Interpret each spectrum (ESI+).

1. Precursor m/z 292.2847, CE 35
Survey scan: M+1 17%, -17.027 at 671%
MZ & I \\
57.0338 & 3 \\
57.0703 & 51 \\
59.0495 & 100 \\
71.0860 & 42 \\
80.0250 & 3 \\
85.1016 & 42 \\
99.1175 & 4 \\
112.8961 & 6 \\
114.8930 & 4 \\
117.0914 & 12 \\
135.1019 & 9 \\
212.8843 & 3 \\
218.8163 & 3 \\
Fragment formulas: 135.1019 C6H15O3+, 117.0914 C6H13O2+, 85.1016 C6H13+, 71.0860 C5H11+, 59.0495 C3H7O+, 57.0703 C4H9+. Ion C16H38NO3+, likely [M+NH4]+ of C16H34O3; structure open. Estimated probability 0.95. tR 18 s.

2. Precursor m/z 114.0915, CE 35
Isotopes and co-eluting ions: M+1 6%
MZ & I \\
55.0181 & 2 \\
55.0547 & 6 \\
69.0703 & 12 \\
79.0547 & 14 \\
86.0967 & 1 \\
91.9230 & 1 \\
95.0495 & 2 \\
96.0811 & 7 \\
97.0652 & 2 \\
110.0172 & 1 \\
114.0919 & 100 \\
The ion is C6H12NO+. Estimated probability 1.00. tR 1 s.

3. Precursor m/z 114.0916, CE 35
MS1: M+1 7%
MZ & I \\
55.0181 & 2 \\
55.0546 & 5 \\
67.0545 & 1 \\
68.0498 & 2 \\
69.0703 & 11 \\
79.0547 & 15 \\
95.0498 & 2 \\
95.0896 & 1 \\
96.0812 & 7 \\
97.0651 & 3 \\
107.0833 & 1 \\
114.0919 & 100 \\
The ion is C6H12NO+. Estimated probability 1.00. tR 28 s.

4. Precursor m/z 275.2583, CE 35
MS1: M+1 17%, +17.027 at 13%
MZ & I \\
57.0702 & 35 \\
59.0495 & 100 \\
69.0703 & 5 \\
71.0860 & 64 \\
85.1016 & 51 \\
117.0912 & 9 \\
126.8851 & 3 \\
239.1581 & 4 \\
Peaks explained: 71.0860 C5H11+, 59.0495 C3H7O+. Ion C16H35O3+, likely [M+H]+ of C16H34O3; structure open. Estimated probability 0.99. tR 12 s.
Chance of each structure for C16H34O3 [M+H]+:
- 1-(1-decoxypropan-2-yloxy)propan-2-ol, CCCCCCCCCCOCC(C)OCC(C)O, p=0.11
- CC(C)CCCC(C)CCOCC(C)OCC(C)O (in silico), p=0.08
- other, p=0.81

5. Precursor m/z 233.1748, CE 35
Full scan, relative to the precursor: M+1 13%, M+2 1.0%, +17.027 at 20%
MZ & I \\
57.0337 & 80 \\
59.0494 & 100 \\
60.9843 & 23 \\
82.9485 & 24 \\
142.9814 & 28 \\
Main product ions: 59.0494 C3H7O+, 57.0337 C3H5O+. The ion is C12H25O4+. Estimated probability 0.96. tR 26 s.
Chance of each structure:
- Tetrapropylene glycol, CC(O)COC(C)COC(C)COC(C)CO as [M+H-H2O]+, p=0.28
- 3-[3-(3-prop-2-enoxypropoxy)propoxy]propan-1-ol, C=CCOCCCOCCCOCCCO as [M+H]+, p=0.05
- other, p=0.67

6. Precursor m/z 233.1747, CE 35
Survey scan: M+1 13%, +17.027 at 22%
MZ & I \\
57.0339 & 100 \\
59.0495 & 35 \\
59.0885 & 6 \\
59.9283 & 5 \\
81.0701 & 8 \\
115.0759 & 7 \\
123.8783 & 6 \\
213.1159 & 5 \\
Fragment formulas: 115.0759 C6H11O2+, 81.0701 C6H9+, 59.0495 C3H7O+, 57.0339 C3H5O+. The ion is C12H25O4+. Estimated probability 0.98. tR 1 s.
Chance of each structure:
- C=CCOCC(C)OCC(C)OCC(C)O as [M+H]+, p=0.05
- Tetrapropylene glycol, CC(O)COC(C)COC(C)COC(C)CO as [M+H-H2O]+, p=0.05
- other, p=0.90

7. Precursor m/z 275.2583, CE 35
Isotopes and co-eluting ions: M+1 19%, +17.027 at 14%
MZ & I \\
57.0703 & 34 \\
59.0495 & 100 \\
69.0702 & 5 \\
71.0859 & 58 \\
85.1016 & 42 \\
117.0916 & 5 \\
Assigned ions: 85.1016 C6H13+, 71.0859 C5H11+, 59.0495 C3H7O+, 57.0703 C4H9+. Ion C16H35O3+, likely [M+H]+ of C16H34O3; structure open. Estimated probability 0.99. tR 22 s.
Chance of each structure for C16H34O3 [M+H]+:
- 1-(1-decoxypropan-2-yloxy)propan-2-ol, CCCCCCCCCCOCC(C)OCC(C)O, p=0.11
- CC(C)CCCC(C)CCOCC(C)OCC(C)O (in silico), p=0.08
- other, p=0.81

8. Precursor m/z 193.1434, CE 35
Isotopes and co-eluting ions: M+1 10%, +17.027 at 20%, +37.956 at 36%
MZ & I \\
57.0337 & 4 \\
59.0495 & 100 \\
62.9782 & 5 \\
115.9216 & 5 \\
Main product ions: 59.0495 C3H7O+, 57.0337 C3H5O+. Ion C9H21O4+, likely [M+H]+ of C9H20O4; structure open. Class: Organooxygen compounds. Estimated probability 0.98. tR 18 s.
Chance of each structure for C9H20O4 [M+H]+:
- 2-[2-(2-hydroxypropoxy)propoxy]propan-1-ol, CC(O)COC(C)COC(C)CO, p=0.13
- 3-[3-(3-hydroxypropoxy)propoxy]propan-1-ol, OCCCOCCCOCCCO, p=0.10
- other, p=0.77

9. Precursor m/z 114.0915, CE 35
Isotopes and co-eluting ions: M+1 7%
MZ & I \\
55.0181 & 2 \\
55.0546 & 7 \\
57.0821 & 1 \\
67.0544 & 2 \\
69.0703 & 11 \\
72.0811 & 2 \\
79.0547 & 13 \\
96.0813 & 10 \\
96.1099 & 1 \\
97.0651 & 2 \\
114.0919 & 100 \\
Fragment formulas: 97.0651 C6H9O+, 96.0813 C6H10N+, 79.0547 C6H7+, 69.0703 C5H9+, 55.0546 C4H7+, 55.0181 C3H3O+. The ion is C6H12NO+. Estimated probability 1.00. tR 7 s.

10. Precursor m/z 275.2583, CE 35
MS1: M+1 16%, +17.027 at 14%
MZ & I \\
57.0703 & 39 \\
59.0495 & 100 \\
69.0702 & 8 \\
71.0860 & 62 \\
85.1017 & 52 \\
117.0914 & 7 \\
Peaks explained: 117.0914 C6H13O2+, 85.1017 C6H13+, 71.0860 C5H11+, 69.0702 C5H9+, 59.0495 C3H7O+, 57.0703 C4H9+. Ion C16H35O3+, likely [M+H]+ of C16H34O3; structure open. Estimated probability 0.99. tR 28 s.
Chance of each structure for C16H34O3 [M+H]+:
- 1-(1-decoxypropan-2-yloxy)propan-2-ol, CCCCCCCCCCOCC(C)OCC(C)O, p=0.11
- CC(C)CCCC(C)CCOCC(C)OCC(C)O (in silico), p=0.08
- other, p=0.81

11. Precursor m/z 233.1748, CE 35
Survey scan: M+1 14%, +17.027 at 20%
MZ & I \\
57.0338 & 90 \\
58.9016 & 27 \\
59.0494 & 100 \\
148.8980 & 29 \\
Fragment formulas: 59.0494 C3H7O+, 57.0338 C3H5O+. The ion is C12H25O4+. Estimated probability 0.99. tR 10 s.

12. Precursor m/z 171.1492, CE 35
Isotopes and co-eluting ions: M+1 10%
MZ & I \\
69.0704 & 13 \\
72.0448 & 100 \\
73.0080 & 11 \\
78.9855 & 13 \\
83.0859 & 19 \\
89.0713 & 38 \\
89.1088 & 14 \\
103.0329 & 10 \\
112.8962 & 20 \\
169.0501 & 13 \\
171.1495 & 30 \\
Fragments: 89.0713 C3H9N2O+, 83.0859 C6H11+, 72.0448 C3H6NO+. Ion C9H19N2O+, likely [M+H]+ of C9H18N2O; structure open. Estimated probability 0.94. tR 14 s.
Chance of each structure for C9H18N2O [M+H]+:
- 3-Cyclohexyl-1,1-dimethylurea, CN(C)C(=O)NC1CCCCC1, p=0.21
- other, p=0.79

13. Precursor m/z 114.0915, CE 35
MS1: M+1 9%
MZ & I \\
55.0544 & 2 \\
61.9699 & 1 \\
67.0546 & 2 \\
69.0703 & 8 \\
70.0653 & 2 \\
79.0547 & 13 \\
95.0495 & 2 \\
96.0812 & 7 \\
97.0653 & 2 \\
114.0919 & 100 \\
Assigned ions: 97.0653 C6H9O+, 96.0812 C6H10N+, 79.0547 C6H7+, 69.0703 C5H9+. The ion is C6H12NO+. Estimated probability 1.00. tR 19 s.

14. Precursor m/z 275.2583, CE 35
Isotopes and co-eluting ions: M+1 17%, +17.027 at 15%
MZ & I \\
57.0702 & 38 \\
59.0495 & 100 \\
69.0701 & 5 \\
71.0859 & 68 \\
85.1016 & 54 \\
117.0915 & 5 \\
Ion C16H35O3+, likely [M+H]+ of C16H34O3; structure open. Estimated probability 0.99. tR 17 s.
Chance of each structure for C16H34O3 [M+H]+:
- 1-(1-decoxypropan-2-yloxy)propan-2-ol, CCCCCCCCCCOCC(C)OCC(C)O, p=0.11
- CC(C)CCCC(C)CCOCC(C)OCC(C)O (in silico), p=0.08
- other, p=0.81

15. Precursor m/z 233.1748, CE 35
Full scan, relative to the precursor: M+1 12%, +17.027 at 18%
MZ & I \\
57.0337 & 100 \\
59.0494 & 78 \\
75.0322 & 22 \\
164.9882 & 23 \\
The ion is C12H25O4+. Estimated probability 0.97. tR 13 s.

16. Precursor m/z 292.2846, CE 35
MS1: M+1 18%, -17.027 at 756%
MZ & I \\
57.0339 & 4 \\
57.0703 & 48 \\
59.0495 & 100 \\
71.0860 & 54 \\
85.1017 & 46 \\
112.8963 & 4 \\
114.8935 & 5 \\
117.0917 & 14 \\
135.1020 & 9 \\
Main product ions: 135.1020 C6H15O3+, 117.0917 C6H13O2+, 85.1017 C6H13+, 71.0860 C5H11+, 59.0495 C3H7O+, 57.0703 C4H9+. Ion C16H38NO3+, likely [M+NH4]+ of C16H34O3; structure open. Estimated probability 0.95. tR 13 s.

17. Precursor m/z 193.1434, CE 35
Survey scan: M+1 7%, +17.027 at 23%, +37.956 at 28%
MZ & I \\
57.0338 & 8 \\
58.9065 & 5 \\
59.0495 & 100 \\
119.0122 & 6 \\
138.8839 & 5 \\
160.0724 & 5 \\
Main product ions: 59.0495 C3H7O+, 57.0338 C3H5O+. Ion C9H21O4+, likely [M+H]+ of C9H20O4; structure open. Class: Organooxygen compounds. Estimated probability 0.96. tR 13 s.
Chance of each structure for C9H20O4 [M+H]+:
- 2-[2-(2-hydroxypropoxy)propoxy]propan-1-ol, CC(O)COC(C)COC(C)CO, p=0.13
- 3-[3-(3-hydroxypropoxy)propoxy]propan-1-ol, OCCCOCCCOCCCO, p=0.11
- other, p=0.76

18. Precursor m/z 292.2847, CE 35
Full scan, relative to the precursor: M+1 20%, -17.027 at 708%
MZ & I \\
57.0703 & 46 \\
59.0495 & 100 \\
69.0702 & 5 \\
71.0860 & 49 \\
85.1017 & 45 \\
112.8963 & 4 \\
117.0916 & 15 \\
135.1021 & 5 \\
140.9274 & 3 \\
Peaks explained: 117.0916 C6H13O2+, 85.1017 C6H13+, 71.0860 C5H11+, 69.0702 C5H9+, 59.0495 C3H7O+, 57.0703 C4H9+. Ion C16H38NO3+, likely [M+NH4]+ of C16H34O3; structure open. Estimated probability 0.95. tR 29 s.

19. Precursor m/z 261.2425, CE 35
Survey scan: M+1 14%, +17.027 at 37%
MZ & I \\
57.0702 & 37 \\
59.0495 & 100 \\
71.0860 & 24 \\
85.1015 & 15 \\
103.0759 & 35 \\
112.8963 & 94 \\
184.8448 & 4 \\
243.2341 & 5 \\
Peaks explained: 103.0759 C5H11O2+, 85.1015 C6H13+, 71.0860 C5H11+, 59.0495 C3H7O+, 57.0702 C4H9+. Ion C15H33O3+, likely [M+H]+ of C15H32O3; structure open. Class: Organooxygen compounds. Estimated probability 0.96. tR 12 s.
Chance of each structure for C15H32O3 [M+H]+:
- 1-[2-(2-methoxyethoxy)ethoxy]decane, CCCCCCCCCCOCCOCCOC, p=0.45
- other, p=0.55

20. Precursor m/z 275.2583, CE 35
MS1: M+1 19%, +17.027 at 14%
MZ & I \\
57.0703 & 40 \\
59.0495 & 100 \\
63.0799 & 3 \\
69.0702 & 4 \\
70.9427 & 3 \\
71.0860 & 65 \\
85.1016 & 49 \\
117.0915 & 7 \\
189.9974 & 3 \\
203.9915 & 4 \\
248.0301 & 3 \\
Peaks explained: 71.0860 C5H11+, 59.0495 C3H7O+. Ion C16H35O3+, likely [M+H]+ of C16H34O3; structure open. Estimated probability 0.98. tR 1 s.
Chance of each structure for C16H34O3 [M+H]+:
- 1-(1-decoxypropan-2-yloxy)propan-2-ol, CCCCCCCCCCOCC(C)OCC(C)O, p=0.11
- CC(C)CCCC(C)CCOCC(C)OCC(C)O (in silico), p=0.08
- other, p=0.81

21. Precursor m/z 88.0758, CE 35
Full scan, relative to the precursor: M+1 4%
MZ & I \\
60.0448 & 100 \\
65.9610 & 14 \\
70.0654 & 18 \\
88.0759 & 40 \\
Peaks explained: 70.0654 C4H8N+, 60.0448 C2H6NO+. Ion C4H10NO+, likely [M+H]+ of C4H9NO; structure open. Estimated probability 0.97. tR 16 s.

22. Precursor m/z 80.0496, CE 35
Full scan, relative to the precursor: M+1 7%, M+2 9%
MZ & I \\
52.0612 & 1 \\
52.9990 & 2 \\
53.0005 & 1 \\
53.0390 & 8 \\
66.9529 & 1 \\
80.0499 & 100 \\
The ion is C5H6N+. Estimated probability 1.00. tR 7 s.

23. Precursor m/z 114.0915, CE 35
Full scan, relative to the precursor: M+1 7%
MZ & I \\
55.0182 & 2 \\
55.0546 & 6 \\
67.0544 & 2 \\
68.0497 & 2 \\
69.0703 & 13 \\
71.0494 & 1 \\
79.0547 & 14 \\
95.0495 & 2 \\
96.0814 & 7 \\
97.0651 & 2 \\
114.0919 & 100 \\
Fragments: 96.0814 C6H10N+, 79.0547 C6H7+, 69.0703 C5H9+. The ion is C6H12NO+. Estimated probability 1.00. tR 22 s.

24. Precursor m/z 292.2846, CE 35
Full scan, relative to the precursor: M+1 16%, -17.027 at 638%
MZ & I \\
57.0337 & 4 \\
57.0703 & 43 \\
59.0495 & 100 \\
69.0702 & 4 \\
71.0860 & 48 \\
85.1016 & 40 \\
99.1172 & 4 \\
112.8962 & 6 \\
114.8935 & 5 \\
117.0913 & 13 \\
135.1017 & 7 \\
Fragments: 71.0860 C5H11+, 59.0495 C3H7O+. Ion C16H38NO3+, likely [M+NH4]+ of C16H34O3; structure open. Estimated probability 0.95. tR 7 s.

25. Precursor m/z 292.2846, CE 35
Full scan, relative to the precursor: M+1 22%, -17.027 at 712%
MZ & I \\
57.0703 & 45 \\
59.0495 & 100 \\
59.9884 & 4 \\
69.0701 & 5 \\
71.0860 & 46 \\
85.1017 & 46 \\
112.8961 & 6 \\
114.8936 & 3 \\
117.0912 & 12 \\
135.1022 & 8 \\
Fragments: 85.1017 C6H13+, 59.0495 C3H7O+. Ion C16H38NO3+, likely [M+NH4]+ of C16H34O3; structure open. Estimated probability 0.95. tR 23 s.

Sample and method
Sample origin: Vibrio cholerae
Instrument: Thermo Fusion Orbitrap
Study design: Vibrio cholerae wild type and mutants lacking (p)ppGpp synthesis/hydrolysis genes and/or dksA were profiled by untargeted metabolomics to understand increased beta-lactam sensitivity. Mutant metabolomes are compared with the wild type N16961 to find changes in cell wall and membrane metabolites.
Strain: N16961 background
Material: bacterial cells
Method: hilic pos
Sample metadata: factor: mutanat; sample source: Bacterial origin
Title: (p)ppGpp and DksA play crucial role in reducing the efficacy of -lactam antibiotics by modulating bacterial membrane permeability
